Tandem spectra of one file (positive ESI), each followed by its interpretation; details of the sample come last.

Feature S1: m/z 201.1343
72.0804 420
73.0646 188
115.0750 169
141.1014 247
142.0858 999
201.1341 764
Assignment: The ion is C8H17N4O2+. tR 4.8 min. Energy setting: 35.
Chance of each structure for C8H16N4O2 [M+H]+: CNC1CC(CCNC(=N)N)OC1=O (in silico) 6%; CCC(=O)C(=O)N(C)CCN=C(N)N 4%; not listed 90%

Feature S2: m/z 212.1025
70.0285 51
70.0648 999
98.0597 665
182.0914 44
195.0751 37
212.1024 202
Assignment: C9H14N3O3+; most likely C9H13N3O3 as [M+H]+. No structure assigned. tR 4.9 min. Energy setting: 35.

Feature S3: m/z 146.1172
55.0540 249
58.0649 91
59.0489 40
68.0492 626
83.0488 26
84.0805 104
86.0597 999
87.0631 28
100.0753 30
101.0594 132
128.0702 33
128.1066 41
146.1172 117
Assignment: The ion is C7H16NO2+. tR 5.8 min. Energy setting: 35.

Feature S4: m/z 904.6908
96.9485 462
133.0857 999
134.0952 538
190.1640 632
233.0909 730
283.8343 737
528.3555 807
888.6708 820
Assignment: No annotation. tR 5.7 min. Energy setting: 35.

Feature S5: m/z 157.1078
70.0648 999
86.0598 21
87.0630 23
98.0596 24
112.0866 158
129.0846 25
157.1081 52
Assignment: The ion is C6H13N4O+. Class: Carboxylic acids and derivatives. tR 5.8 min. Energy setting: 35.
Chance of each structure: Arginine, NC(N)=NCCCC(N)C(=O)O as [M+H-H2O]+ 30%; 1-carbamimidoylpyrrolidine-2-carboxamide, N=C(N)N1CCCC1C(N)=O as [M+H]+ 8%; 2-(2-oxopiperidin-3-yl)guanidine, NC(N)=NC1CCCNC1=O as [M+H]+ 6%; 3-amino-2-oxopiperidine-1-carboximidamide, N=C(N)N1CCCC(N)C1=O as [M+H]+ 5%; not listed 51%

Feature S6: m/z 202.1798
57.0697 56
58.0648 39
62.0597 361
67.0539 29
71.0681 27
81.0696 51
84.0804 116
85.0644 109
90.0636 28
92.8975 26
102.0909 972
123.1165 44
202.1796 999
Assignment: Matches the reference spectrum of 4-Hydroxy-1-(2-hydroxyethyl)-2,2,6,6-tetramethylpiperidine. Formula C11H23NO2, ion [M+H]+, structure CC1(C)CC(O)CC(C)(C)N1CCO. tR 5.8 min. Energy setting: 35.

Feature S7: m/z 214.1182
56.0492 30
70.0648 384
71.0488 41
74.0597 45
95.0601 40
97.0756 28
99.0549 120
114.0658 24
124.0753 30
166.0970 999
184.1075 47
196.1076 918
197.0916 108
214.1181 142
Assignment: C9H16N3O3+; most likely C9H15N3O3 as [M+H]+. No structure assigned. tR 5.3 min. Energy setting: 35.

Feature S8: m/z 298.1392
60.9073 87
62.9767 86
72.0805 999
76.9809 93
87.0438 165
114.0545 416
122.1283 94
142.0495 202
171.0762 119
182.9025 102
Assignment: The ion is C13H20N3O5+. tR 5.4 min. Energy setting: 35.

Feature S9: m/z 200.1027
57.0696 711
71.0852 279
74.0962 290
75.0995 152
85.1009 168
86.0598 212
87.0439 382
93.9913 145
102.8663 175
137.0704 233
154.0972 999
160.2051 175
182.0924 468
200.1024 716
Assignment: The ion is C8H14N3O3+. tR 5.3 min. Energy setting: 35.

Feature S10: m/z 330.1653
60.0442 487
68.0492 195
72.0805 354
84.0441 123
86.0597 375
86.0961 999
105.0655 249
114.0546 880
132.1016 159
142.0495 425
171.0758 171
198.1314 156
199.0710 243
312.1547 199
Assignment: C14H24N3O6+; most likely C14H23N3O6 as [M+H]+. No structure assigned. tR 4.9 min. Energy setting: 35.

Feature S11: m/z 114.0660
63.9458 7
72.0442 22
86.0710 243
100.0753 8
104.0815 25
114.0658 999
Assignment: C4H8N3O+; most likely C4H7N3O as [M+H]+. No structure assigned. tR 5.2 min. Energy setting: 35.
Chance of each structure for C4H7N3O [M+H]+: Creatinine, Cn1cc(O)nc1N 12%; not listed 88%

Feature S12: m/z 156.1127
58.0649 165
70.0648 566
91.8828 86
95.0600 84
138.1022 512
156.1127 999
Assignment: C7H14N3O+; most likely C7H13N3O as [M+H]+. No structure assigned. tR 5.5 min. Energy setting: 35.

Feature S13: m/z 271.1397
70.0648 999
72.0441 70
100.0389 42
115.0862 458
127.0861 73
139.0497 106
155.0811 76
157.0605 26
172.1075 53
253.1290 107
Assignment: C11H19N4O4+; most likely C11H18N4O4 as [M+H]+. No structure assigned. tR 5.2 min. Energy setting: 35.
Chance of each structure for C11H18N4O4 [M+H]+: CC(=O)NCC(=O)NCC(=O)N1CCCC1C(N)=O (in silico) 19%; not listed 81%

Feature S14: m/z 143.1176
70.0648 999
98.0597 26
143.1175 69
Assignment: The ion is C7H15N2O+. tR 5.0 min. Energy setting: 35.

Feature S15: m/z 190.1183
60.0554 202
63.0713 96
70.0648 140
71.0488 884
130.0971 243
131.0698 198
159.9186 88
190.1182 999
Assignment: C7H16N3O3+; most likely C7H15N3O3 as [M+H]+. No structure assigned. tR 5.8 min. Energy setting: 35.
Chance of each structure for C7H15N3O3 [M+H]+: COC(=O)C(O)CCCNC(=N)N (in silico) 15%; CC(=O)OC(CO)CCNC(=N)N (in silico) 3%; not listed 82%

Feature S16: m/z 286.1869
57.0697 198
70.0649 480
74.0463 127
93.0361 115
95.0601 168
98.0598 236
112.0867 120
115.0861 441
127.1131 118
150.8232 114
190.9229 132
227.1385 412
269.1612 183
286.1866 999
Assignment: Best ion formula, uncertain: C12H24N5O3+. tR 5.3 min. Energy setting: 35.

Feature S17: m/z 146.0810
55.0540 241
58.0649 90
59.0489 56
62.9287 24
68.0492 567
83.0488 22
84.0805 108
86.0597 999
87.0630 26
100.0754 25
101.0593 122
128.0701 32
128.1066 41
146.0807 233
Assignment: C6H12NO3+; most likely C6H11NO3 as [M+H]+. No structure assigned. tR 5.8 min. Energy setting: 35.
Chance of each structure for C6H11NO3 [M+H]+: COC(=O)C1CC(O)CN1 43%; not listed 57%

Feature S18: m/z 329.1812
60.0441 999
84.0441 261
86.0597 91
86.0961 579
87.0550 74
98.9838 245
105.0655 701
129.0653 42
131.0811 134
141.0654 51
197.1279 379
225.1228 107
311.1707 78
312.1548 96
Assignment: C14H25N4O5+; most likely C14H24N4O5 as [M+H]+. No structure assigned. tR 4.9 min. Energy setting: 35.
Chance of each structure for C14H24N4O5 [M+H]+: CC(C)CC(NC(=O)C1CCC(=O)N1)C(=O)NC(CO)C(N)=O (in silico) 15%; not listed 85%

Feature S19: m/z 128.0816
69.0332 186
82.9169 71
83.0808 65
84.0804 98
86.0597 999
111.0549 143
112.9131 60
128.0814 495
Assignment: The ion is C5H10N3O+. tR 5.7 min. Energy setting: 35.

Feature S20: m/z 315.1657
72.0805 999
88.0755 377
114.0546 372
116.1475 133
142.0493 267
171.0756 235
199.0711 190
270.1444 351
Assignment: The ion is C13H23N4O5+. tR 5.4 min. Energy setting: 35.

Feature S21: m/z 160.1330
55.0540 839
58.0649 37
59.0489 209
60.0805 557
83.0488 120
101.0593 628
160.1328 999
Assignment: The ion is C8H18NO2+. tR 5.3 min. Energy setting: 35.

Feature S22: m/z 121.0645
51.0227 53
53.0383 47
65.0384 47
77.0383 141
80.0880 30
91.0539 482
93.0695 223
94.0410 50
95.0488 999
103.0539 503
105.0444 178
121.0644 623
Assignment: The ion is C8H9O+. tR 5.4 min. Energy setting: 35.

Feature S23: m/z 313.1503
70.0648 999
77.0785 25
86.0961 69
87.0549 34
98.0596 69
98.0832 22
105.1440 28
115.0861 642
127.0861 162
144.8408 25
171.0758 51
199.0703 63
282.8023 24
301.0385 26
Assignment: C13H21N4O5+; most likely C13H20N4O5 as [M+H]+. No structure assigned. tR 5.9 min. Energy setting: 35.

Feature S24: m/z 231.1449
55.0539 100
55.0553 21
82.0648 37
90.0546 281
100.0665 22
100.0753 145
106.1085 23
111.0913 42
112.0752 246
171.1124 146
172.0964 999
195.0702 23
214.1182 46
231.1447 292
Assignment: C9H19N4O3+; most likely C9H18N4O3 as [M+H]+. No structure assigned. Class: Carboxylic acids and derivatives. tR 5.8 min. Energy setting: 35.
Chance of each structure for C9H18N4O3 [M+H]+: COC(=O)CNC(=O)CCCCN=C(N)N (in silico) 9%; NC(N)=NCCCCC(=O)NCCC(=O)O (in silico) 8%; not listed 83%

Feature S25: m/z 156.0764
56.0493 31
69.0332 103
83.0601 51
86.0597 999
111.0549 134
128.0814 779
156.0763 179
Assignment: The ion is C6H10N3O2+. tR 5.7 min. Energy setting: 35.

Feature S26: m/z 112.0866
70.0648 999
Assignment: The ion is C5H10N3+. tR 6.0 min. Energy setting: 35.

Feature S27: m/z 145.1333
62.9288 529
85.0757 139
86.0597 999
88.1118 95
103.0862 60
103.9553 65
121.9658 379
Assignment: C7H17N2O+; most likely C7H16N2O as [M+H]+. No structure assigned. tR 4.9 min. Energy setting: 35.

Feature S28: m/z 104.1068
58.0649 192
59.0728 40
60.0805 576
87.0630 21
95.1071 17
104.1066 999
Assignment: The ion is C5H14NO+. Class: Organonitrogen compounds. May be an in-source fragment. tR 5.0 min. Energy setting: 35.

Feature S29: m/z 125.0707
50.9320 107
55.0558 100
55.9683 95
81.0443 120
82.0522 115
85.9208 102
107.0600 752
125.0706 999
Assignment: C6H9N2O+; most likely C6H8N2O as [M+H]+. No structure assigned. tR 5.7 min. Energy setting: 35.
Chance of each structure for C6H8N2O [M+H]+: 6,7-dihydro-5H-pyrrolo[1,2-a]imidazol-6-ol, OC1Cc2nccn2C1 27%; 3-(1H-imidazol-5-yl)prop-1-en-1-ol, OC=CCc1cnc[nH]1 8%; not listed 65%

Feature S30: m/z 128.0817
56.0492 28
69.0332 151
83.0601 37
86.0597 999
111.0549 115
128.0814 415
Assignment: The ion is C5H10N3O+. tR 4.9 min. Energy setting: 35.

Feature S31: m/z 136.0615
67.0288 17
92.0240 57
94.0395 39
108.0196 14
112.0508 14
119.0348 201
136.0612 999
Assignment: The ion is C5H6N5+. Class: Imidazopyrimidines. tR 4.8 min. Energy setting: 35.

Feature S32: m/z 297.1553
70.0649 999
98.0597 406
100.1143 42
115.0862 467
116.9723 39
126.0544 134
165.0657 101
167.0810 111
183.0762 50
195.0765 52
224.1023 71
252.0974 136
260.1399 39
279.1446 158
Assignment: C13H21N4O4+; most likely C13H20N4O4 as [M+H]+. No structure assigned. tR 5.0 min. Energy setting: 35.
Chance of each structure for C13H20N4O4 [M+H]+: NC(=O)C1CCCN1C(=O)CNC(=O)C1CCCN1C=O (in silico) 13%; CC(NC(=O)C1CCC(=O)N1)C(=O)N1CCCC1C(N)=O 4%; not listed 83%

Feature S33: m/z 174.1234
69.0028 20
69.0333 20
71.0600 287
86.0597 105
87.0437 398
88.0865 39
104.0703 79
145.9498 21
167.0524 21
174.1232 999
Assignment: C7H16N3O2+; most likely C7H15N3O2 as [M+H]+. No structure assigned. tR 5.2 min. Energy setting: 35.
Chance of each structure for C7H15N3O2 [M+H]+: 4-[[amino(dimethylamino)methylidene]amino]butanoic acid, CN(C)C(N)=NCCCC(=O)O 13%; not listed 87%

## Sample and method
Species: Homo sapiens
Instrument: Obitrap ID-X Tribrid
Sample: decomposition stage: Skeletonised; time: 790 days post-mortem; method: HILIC, positive ESI, metabolomics; material: tibial bone; clinical group: deceased body donor
Dataset: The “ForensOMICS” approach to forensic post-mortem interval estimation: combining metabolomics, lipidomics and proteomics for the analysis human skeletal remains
